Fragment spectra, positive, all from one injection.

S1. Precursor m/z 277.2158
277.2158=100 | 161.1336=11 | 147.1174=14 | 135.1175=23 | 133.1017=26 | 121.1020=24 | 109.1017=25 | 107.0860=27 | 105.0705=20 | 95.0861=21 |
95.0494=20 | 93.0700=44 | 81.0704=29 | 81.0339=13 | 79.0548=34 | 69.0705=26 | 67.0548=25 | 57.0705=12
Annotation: Ion formula C18H29O2+; adduct and structure open. Confidence 1.00. RT 276 s.
Peaks:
- 57.0705 = C4H9+
- 67.0548 = C5H7+
- 69.0705 = C5H9+
- 79.0548 = C6H7+
- 81.0339 = C5H5O+
- 81.0704 = C6H9+
- 93.0700 = C7H9+
- 95.0494 = C6H7O+
- 95.0861 = C7H11+
- 105.0705 = C8H9+
- 107.0860 = C8H11+
- 109.1017 = C8H13+
- 121.1020 = C9H13+
- 133.1017 = C10H13+
- 135.1175 = C10H15+
- 147.1174 = C11H15+
- 161.1336 = C12H17+
- 277.2158 = C18H29O2+ (precursor)

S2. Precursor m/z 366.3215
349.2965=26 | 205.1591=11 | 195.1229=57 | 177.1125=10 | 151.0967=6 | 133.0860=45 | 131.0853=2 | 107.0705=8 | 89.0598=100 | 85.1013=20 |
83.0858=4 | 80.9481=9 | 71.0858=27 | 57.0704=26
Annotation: C19H44NO5+; most likely C19H40O5 as [M+NH4]+. No structure assigned. Confidence 0.96. RT 280 s.
Possible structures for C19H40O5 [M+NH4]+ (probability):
- 0.49 2-[2-[2-(2-undecoxyethoxy)ethoxy]ethoxy]ethanol, CCCCCCCCCCCOCCOCCOCCOCCO
- 0.51 none of these
Peaks:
- 57.0704 = C4H9+
- 71.0858 = C5H11+
- 83.0858 = C6H11+
- 85.1013 = C6H13+
- 107.0705 = C4H11O3+
- 151.0967 = C6H15O4+
- 195.1229 = C8H19O5+
- 349.2965 = C19H41O5+ (NH3 lost)

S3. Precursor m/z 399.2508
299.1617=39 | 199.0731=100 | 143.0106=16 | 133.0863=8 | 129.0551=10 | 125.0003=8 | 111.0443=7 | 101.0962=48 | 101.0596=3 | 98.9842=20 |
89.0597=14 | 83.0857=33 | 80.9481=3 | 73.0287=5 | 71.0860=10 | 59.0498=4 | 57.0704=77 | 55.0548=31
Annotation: Best structure, with high confidence: Tri(butoxyethyl)phosphate, CCCCOCCOP(=O)(OCCOCCCC)OCCOCCCC (C18H39O7P, [M+H]+). Confidence 0.96. RT 273 s.
Possible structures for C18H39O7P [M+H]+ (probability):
- 0.96 Tri(butoxyethyl)phosphate, CCCCOCCOP(=O)(OCCOCCCC)OCCOCCCC
- 0.04 none of these
Peaks:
- 55.0548 = C4H7+
- 57.0704 = C4H9+ (piece *CCCC)
- 59.0498 = C3H7O+
- 71.0860 = C5H11+
- 73.0287 = C3H5O2+
- 83.0857 = C6H11+
- 89.0597 = C4H9O2+
- 98.9842 = H4O4P+
- 101.0962 = C6H13O+ (piece *CCOCCCC)
- 111.0443 = C6H7O2+
- 125.0003 = C2H6O4P+
- 129.0551 = C6H9O3+
- 133.0863 = C6H13O3+
- 143.0106 = C2H8O5P+
- 199.0731 = C6H16O5P+
- 299.1617 = C12H28O6P+ (piece *OP(=O)(OCCOCCCC)OCCOCCCC)

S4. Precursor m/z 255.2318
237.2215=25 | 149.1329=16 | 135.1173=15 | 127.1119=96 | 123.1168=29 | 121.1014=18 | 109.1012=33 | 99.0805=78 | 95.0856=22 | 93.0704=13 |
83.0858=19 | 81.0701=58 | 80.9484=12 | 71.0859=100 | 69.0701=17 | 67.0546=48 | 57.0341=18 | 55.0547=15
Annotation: Ion formula C16H31O2+; adduct and structure open. Confidence 1.00. RT 272 s.
Possible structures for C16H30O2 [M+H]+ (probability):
- 0.10 hexadecane-6,11-dione, CCCCCC(=O)CCCCC(=O)CCCCC
- 0.05 CCCCCC(=O)C=CCCCCCCCCO (in silico)
- 0.85 none of these
Peaks:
- 55.0547 = C4H7+
- 57.0341 = C3H5O+
- 67.0546 = C5H7+
- 69.0701 = C5H9+
- 71.0859 = C5H11+
- 81.0701 = C6H9+
- 83.0858 = C6H11+
- 93.0704 = C7H9+
- 95.0856 = C7H11+
- 99.0805 = C6H11O+
- 109.1012 = C8H13+
- 121.1014 = C9H13+
- 123.1168 = C9H15+
- 127.1119 = C8H15O+
- 135.1173 = C10H15+
- 237.2215 = C16H29O+ (H2O lost)

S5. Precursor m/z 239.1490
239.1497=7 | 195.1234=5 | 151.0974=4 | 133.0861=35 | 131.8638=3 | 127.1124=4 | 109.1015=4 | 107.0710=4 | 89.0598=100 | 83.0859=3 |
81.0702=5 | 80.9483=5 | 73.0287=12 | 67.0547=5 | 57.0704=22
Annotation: Ion formula C10H23O6+; adduct and structure open. May be an in-source fragment. Confidence 1.00. RT 278 s.
Peaks:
- 57.0704 = C4H9+
- 67.0547 = C5H7+
- 73.0287 = C3H5O2+
- 81.0702 = C6H9+
- 89.0598 = C4H9O2+
- 109.1015 = C8H13+
- 133.0861 = C6H13O3+
- 195.1234 = C8H19O5+ (C2H4O lost)
- 239.1497 = C10H23O6+ (precursor)

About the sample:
Source given for the study: environmental samples
Instrument: Q Exactive
Preparation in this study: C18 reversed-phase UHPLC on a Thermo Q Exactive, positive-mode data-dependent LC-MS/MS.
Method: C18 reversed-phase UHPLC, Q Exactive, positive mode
Title: EMP 500 Metabolomics
Keywords: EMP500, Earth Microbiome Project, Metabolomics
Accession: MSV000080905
